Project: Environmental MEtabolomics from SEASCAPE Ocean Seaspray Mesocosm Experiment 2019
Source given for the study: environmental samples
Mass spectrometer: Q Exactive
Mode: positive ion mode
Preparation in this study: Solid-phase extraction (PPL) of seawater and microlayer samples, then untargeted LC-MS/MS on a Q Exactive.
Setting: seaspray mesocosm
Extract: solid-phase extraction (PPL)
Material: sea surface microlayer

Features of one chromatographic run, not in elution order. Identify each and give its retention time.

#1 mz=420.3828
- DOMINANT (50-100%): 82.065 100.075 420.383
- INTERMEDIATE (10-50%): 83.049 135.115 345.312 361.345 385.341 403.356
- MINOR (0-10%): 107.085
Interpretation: Ion formula C27H50NO2+; adduct and structure open. Estimated probability 0.94. RT = 22.45 min.
Peak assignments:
m/z 420.383 C27H50NO2+ precursor
m/z 403.356 C27H47O2+ (loss of NH3)
m/z 361.345 C25H45O+ (loss of C2H5NO)
m/z 107.085 C8H11+
m/z 100.075 C5H10NO+
m/z 83.049 C5H7O+
m/z 82.065 C5H8N+

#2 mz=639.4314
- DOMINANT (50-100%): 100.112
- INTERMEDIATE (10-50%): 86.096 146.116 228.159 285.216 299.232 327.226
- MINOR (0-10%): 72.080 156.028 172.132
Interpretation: Ion C33H59N4O8+, likely [M+H]+ of C33H58N4O8; structure open. Class: Peptidomimetics. Estimated probability 0.95. RT = 20.36 min.
Peak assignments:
m/z 327.226 C17H31N2O4+
m/z 299.232 C16H31N2O3+
m/z 285.216 C15H29N2O3+
m/z 228.159 C12H22NO3+
m/z 156.028 C6H6NO4+
m/z 100.112 C6H14N+
m/z 86.096 C5H12N+
m/z 72.080 C4H10N+
Ranked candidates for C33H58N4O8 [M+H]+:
Sporidesmolide-I, CC(C)CC1N=C(O)C(C(C)C)N=C(O)C(C(C)C)OC(=O)C(CC(C)C)N(C)C(=O)C(C(C)C)N=C(O)C(C(C)C)OC1=O 0.30
CC(C)CC1NC(=O)C(C(C)C)NC(=O)CC(C)COC(=O)C(CC(C)C)N(C)C(=O)C(C(C)C)NC(=O)C(C(C)C)OC1=O 0.15
something else 0.55

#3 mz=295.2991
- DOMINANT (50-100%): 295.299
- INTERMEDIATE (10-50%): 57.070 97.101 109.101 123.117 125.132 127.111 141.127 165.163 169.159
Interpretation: Ion formula C20H39O+; adduct and structure open. Estimated probability 0.92. RT = 22.23 min.
Peak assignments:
m/z 295.299 C20H39O+ precursor
m/z 169.159 C11H21O+ (loss of C9H18)
m/z 165.163 C12H21+ (loss of C8H18O)
m/z 141.127 C9H17O+ (loss of C11H22)
m/z 127.111 C8H15O+ (loss of C12H24)
m/z 125.132 C9H17+ (loss of C11H22O)
m/z 123.117 C9H15+ (loss of C11H24O)
m/z 109.101 C8H13+ (loss of C12H26O)
m/z 97.101 C7H13+ (loss of C13H26O)
m/z 57.070 C4H9+

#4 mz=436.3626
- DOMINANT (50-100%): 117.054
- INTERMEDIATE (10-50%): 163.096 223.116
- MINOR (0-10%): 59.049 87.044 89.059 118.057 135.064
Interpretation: Ion C23H50NO6+, likely [M+NH4]+ of C23H46O6; structure open. Estimated probability 0.96. RT = 20.23 min.
Peak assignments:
m/z 223.116 C9H19O6+
m/z 163.096 C7H15O4+
m/z 117.054 C5H9O3+
m/z 87.044 C4H7O2+
m/z 59.049 C3H7O+
Ranked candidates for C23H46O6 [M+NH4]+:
CCCCCCCCCCCCCCOCCOCCOCCOCC(=O)OC (in silico) 0.20
something else 0.80

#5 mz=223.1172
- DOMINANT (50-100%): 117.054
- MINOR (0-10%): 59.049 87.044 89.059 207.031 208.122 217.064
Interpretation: Ion C9H19O6+, likely [M+H]+ of C9H18O6; structure open. Estimated probability 0.95. RT = 20.26 min.
Peak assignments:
m/z 117.054 C5H9O3+ (loss of C4H10O3)
m/z 89.059 C4H9O2+ (loss of C5H10O4)
m/z 87.044 C4H7O2+ (loss of C5H12O4)
m/z 59.049 C3H7O+ (loss of C6H12O5)

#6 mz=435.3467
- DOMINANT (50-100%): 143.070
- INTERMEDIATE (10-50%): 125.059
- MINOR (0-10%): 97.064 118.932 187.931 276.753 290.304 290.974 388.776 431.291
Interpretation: Ion formula C27H47O4+; adduct and structure open. Estimated probability 0.94. RT = 20.58 min.
Peak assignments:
m/z 143.070 C7H11O3+
m/z 125.059 C7H9O2+
m/z 97.064 C6H9O+

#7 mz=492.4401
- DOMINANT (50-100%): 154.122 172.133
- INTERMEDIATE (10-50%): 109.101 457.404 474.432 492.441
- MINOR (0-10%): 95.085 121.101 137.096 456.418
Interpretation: Best ion formula, uncertain: C31H58NO3+. Estimated probability 0.87. RT = 22.56 min.
Peak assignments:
m/z 492.441 C31H58NO3+ precursor
m/z 457.404 C31H53O2+ (loss of H2O + NH3)
m/z 456.418 C31H54NO+ (loss of 2 H2O)
m/z 172.133 C9H18NO2+
m/z 154.122 C9H16NO+
m/z 137.096 C9H13O+
m/z 109.101 C8H13+
m/z 95.085 C7H11+
